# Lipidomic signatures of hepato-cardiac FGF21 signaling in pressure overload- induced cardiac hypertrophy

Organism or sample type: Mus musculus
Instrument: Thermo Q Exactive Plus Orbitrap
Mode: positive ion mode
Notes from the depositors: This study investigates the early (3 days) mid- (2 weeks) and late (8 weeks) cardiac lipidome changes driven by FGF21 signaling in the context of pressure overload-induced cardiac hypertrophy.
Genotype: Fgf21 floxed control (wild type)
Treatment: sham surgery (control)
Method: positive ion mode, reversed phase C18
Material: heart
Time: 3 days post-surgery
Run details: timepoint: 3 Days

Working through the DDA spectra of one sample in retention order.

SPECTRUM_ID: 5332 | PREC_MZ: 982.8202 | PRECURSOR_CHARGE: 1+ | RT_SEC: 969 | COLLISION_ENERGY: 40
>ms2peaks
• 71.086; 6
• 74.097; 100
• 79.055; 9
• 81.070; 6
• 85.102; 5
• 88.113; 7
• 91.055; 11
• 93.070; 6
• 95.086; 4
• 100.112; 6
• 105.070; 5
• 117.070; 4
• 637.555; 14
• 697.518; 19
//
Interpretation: Composition C65H108NO5+; not identified further. This ion alone may not settle the call.
Peak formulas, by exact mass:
  697.518: C47H69O4+
  637.555: C43H73O3+
  105.070: C8H9+
  100.112: C6H14N+
  95.086: C7H11+
  93.070: C7H9+
  91.055: C7H7+
  88.113: C5H14N+
  85.102: C6H13+
  81.070: C6H9+
  79.055: C6H7+
  74.097: C4H12N+
  71.086: C5H11+

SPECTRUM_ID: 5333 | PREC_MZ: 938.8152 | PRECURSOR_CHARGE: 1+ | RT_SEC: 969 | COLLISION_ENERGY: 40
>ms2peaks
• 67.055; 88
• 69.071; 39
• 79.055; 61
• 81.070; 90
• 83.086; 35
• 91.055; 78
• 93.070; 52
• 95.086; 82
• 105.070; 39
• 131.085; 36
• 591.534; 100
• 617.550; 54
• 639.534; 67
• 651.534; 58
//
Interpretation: Likely formula C60H104O6 ([M+NH4]+, ion C60H108NO6+).
Peak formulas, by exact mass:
  651.534: C43H71O4+
  639.534: C42H71O4+
  617.550: C40H73O4+
  591.534: C38H71O4+
  131.085: C10H11+
  105.070: C8H9+
  95.086: C7H11+
  93.070: C7H9+
  91.055: C7H7+
  83.086: C6H11+
  81.070: C6H9+
  79.055: C6H7+
  69.071: C5H9+
  67.055: C5H7+

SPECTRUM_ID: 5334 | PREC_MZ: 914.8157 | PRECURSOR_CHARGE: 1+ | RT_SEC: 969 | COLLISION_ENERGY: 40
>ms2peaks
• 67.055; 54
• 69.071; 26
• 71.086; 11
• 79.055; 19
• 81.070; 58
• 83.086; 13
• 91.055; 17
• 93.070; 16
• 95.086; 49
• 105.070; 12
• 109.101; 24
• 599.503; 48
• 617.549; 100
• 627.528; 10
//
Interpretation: Lipid: TG 55:4 (C58H104O6, [M+NH4]+). Sum composition; the individual chains are not resolved.
Peak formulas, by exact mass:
  617.549: C40H73O4+
  599.503: C39H67O4+
  109.101: C8H13+
  105.070: C8H9+
  95.086: C7H11+
  93.070: C7H9+
  91.055: C7H7+
  83.086: C6H11+
  81.070: C6H9+
  79.055: C6H7+
  71.086: C5H11+
  69.071: C5H9+
  67.055: C5H7+
